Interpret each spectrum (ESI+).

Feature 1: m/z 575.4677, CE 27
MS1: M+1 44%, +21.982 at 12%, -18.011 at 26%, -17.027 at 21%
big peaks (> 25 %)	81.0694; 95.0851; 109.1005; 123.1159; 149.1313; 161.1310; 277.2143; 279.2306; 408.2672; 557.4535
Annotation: Tentative composition C36H63O5+. Observed at 457 s.
Assigned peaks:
81.0694 C6H9+
95.0851 C7H11+
109.1005 C8H13+
123.1159 C9H15+
149.1313 C11H17+
161.1310 C12H17+
277.2143 C18H29O2+
279.2306 C18H31O2+
557.4535 C36H61O4+ (loss of H2O)

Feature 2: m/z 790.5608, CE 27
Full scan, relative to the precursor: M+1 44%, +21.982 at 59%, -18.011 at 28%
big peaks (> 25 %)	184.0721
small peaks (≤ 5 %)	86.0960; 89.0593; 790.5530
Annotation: Likely formula C42H80NO10P ([M+H]+, ion C42H81NO10P+). Likely class: Glycerophospholipids. Observed at 458 s.
Assigned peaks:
184.0721 C5H15NO4P+
790.5530 C42H81NO10P+ precursor

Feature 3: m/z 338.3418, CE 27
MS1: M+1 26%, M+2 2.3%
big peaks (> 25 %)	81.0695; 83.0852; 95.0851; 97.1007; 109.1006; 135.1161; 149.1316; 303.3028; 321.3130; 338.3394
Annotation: Composition C22H44NO+; not identified further. Likely class: Fatty Acyls. Observed at 460 s.
Assigned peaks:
81.0695 C6H9+
83.0852 C6H11+
95.0851 C7H11+
97.1007 C7H13+
109.1006 C8H13+
135.1161 C10H15+
149.1316 C11H17+
303.3028 C22H39+ (loss of H2O + NH3)
321.3130 C22H41O+ (loss of NH3)
338.3394 C22H44NO+ precursor

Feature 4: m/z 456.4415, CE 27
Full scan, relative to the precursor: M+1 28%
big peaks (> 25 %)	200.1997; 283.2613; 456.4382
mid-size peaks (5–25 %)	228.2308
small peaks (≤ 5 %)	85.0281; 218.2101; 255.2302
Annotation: Best formula C28H57NO3 as [M+H]+; not identified further. Observed at 456 s.
Assigned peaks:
200.1997 C12H26NO+
218.2101 C12H28NO2+
228.2308 C14H30NO+
255.2302 C16H31O2+
283.2613 C18H35O2+
456.4382 C28H58NO3+ precursor

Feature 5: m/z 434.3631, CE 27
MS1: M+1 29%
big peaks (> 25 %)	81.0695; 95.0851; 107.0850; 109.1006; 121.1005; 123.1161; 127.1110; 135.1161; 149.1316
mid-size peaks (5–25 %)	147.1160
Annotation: Likely formula C27H44O3 ([M+NH4]+, ion C27H48NO3+). Likely class: Prenol lipids. Observed at 459 s.
Assigned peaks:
81.0695 C6H9+
95.0851 C7H11+
107.0850 C8H11+
109.1006 C8H13+
121.1005 C9H13+
123.1161 C9H15+
127.1110 C8H15O+
135.1161 C10H15+
147.1160 C11H15+
149.1316 C11H17+
Structure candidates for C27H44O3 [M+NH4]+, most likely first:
Secalciferol, C=C1CCC(O)CC1=CC=C1CCCC2(C)C1CCC2C(C)CCC(O)C(C)(C)O: 0.11
none of these: 0.89

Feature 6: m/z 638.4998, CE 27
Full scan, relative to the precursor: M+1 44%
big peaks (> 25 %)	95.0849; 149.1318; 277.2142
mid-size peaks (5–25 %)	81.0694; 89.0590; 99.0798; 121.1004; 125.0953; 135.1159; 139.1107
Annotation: Tentative composition C37H68NO7+. Observed at 457 s.
Assigned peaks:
81.0694 C6H9+
95.0849 C7H11+
99.0798 C6H11O+
121.1004 C9H13+
125.0953 C8H13O+
135.1159 C10H15+
139.1107 C9H15O+
149.1318 C11H17+
277.2142 C18H29O2+

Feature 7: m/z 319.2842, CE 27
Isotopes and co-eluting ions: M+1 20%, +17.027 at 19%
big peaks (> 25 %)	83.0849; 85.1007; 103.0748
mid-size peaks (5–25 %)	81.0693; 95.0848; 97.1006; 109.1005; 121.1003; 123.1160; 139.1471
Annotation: Likely formula C18H38O4 ([M+H]+, ion C18H39O4+). Likely class: Organooxygen compounds. Observed at 453 s.
Assigned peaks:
81.0693 C6H9+
83.0849 C6H11+
85.1007 C6H13+
95.0848 C7H11+
97.1006 C7H13+
103.0748 C5H11O2+
109.1005 C8H13+
121.1003 C9H13+
123.1160 C9H15+
139.1471 C10H19+
Structure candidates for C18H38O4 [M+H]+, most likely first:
1-[2-[2-(2-methoxyethoxy)ethoxy]ethoxy]undecane, CCCCCCCCCCCOCCOCCOCCOC: 0.11
none of these: 0.89

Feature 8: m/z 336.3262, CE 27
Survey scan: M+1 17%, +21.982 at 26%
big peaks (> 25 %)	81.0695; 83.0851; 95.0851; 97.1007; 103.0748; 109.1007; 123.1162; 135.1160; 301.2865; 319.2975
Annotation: Composition C22H42NO+; not identified further. Observed at 456 s.
Assigned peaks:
81.0695 C6H9+
83.0851 C6H11+
95.0851 C7H11+
97.1007 C7H13+
109.1007 C8H13+
123.1162 C9H15+
135.1160 C10H15+
301.2865 C22H37+ (loss of H2O + NH3)
319.2975 C22H39O+ (loss of NH3)

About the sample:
Source: Helicoverpa armigera
Acquired on: Thermo Fusion Tribrid Orbitrap
Method: positive mode
Material: whole larvae
Time: early response (0.5-6 h)
Treatment: artificial diet (control)
Medium: artificial diet
This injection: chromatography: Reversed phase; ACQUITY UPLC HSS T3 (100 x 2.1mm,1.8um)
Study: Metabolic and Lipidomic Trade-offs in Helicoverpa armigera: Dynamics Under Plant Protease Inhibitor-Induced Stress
